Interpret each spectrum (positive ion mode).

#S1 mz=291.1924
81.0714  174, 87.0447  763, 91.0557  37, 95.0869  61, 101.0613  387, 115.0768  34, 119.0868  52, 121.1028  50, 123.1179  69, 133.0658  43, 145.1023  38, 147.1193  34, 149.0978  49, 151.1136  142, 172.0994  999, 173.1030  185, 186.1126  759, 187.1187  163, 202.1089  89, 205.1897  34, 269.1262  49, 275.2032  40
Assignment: Not annotated. It comes off at 3.8 min.

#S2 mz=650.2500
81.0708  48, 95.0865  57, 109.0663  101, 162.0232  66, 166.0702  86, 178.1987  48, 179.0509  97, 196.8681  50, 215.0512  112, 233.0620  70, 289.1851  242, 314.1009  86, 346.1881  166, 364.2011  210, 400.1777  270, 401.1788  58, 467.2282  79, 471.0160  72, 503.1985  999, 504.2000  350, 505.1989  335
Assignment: No annotation. It comes off at 3.9 min.

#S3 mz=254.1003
86.0615  35, 87.0446  529 <C4H7O2+>, 88.0488  36, 101.0613  103, 172.0968  999 <C8H14NO3+ (C2H3NaO2 lost)>, 173.1003  107, 186.1154  128, 194.0816  53 <C10H12NO3+ (H5NaO2 lost)>, 204.9364  36, 232.9314  41, 250.9422  41, 254.0995  140 <C10H17NNaO5+ (precursor)>
Assignment: Ion C10H17NNaO5+, likely [M+Na]+ of C10H17NO5; structure open. Class: Carboxylic acids and derivatives. Another ion of the same compound would help confirm this. It comes off at 3.7 min.

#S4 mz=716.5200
79.0555  42 <C6H7+>, 81.0705  299 <C6H9+>, 83.0868  55, 93.0709  89 <C7H9+>, 95.0860  404 <C7H11+>, 97.1025  58, 109.1028  210, 119.0872  46, 121.1023  65 <C9H13+>, 123.1186  172, 133.1025  50 <C10H13+>, 163.8201  38, 177.0557  49 <C10H9O3+>, 306.2844  43, 331.0863  55, 348.3181  43, 493.4372  46, 575.5023  999, 576.5073  540, 577.5160  73, 629.1083  46
Assignment: phosphatidylethanolamine; PE 34:2; C39H74NO8P; [M+H]+. Sum composition; the individual chains are not resolved. It comes off at 3.9 min.

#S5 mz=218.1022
86.0607  172 <C4H8NO+>, 87.0446  524 <C4H7O2+>, 101.0603  87 <C5H9O2+>, 111.0446  88 <C6H7O2+>, 130.0875  25, 155.0704  118 <C8H11O3+ (CH5NO2 lost)>, 156.0752  43, 158.0812  999 <C7H12NO3+ (C2H4O2 lost)>, 159.0844  115, 172.0970  145 <C8H14NO3+ (CH2O2 lost)>, 172.9546  70, 173.0836  63, 174.0862  21, 190.9654  55
Assignment: Ion C9H16NO5+, likely [M+H]+ of C9H15NO5; structure open. Class: Carboxylic acids and derivatives. It comes off at 3.8 min.
Candidates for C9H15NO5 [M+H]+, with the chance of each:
- 2-[2-acetyloxyethyl(formyl)amino]ethyl acetate, CC(=O)OCCN(C=O)CCOC(C)=O, p=11%
- not listed, p=89%

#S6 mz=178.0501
91.0548  23, 95.0497  76 <C6H7O+ (C3HNO2 lost)>, 119.0495  68 <C8H7O+ (CHNO2 lost)>, 122.0603  100 <C7H8NO+ (C2O2 lost)>, 135.0315  86, 141.0546  32, 150.0551  999 <C8H8NO2+ (CO lost)>, 151.0585  103, 172.9525  23, 178.0499  298 <C9H8NO3+ (precursor)>
Assignment: Composition C9H8NO3+; not identified further. It comes off at 3.8 min.

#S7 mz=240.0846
81.0712  50, 86.0611  45 <C4H8NO+>, 87.0446  783 <C4H7O2+>, 89.0611  23, 93.0710  21, 95.0867  46 <C7H11+>, 97.0663  23, 105.0345  40 <C7H5O+>, 107.0869  40, 121.1027  30, 158.0811  257 <C7H12NO3+ (C2H3NaO2 lost)>, 159.0861  25, 163.0770  28, 172.0968  999 <C8H14NO3+ (CHNaO2 lost)>, 173.1028  107, 195.1249  25, 240.0884  81
Assignment: Ion C9H15NNaO5+, likely [M+Na]+ of C9H15NO5; structure open. Class: Carboxylic acids and derivatives. Another ion of the same compound would help confirm this. It comes off at 3.8 min.

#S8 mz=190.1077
86.0614  21, 87.0447  999 <C4H7O2+>, 88.0481  54, 88.0763  43 <C4H10NO+>, 100.0762  34, 101.0603  35, 105.9634  59, 116.9677  21, 119.0495  566 <C8H7O+ (H9NO3 lost)>, 128.0196  33, 130.0864  560 <C6H12NO2+ (C2H4O2 lost)>, 131.0902  37, 139.9823  36, 148.0988  24, 167.9794  61, 190.1077  102 <C8H16NO4+ (precursor)>
Assignment: Composition C8H16NO4+; not identified further. Class: Carboxylic acids and derivatives. It comes off at 3.9 min.

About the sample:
Organism or sample type: Zea mays
Mass spectrometer: Q-Exactive
Method: Q-Exactive LC-MS/MS
Health: healthy
Dataset: 3D-Maize I
MassIVE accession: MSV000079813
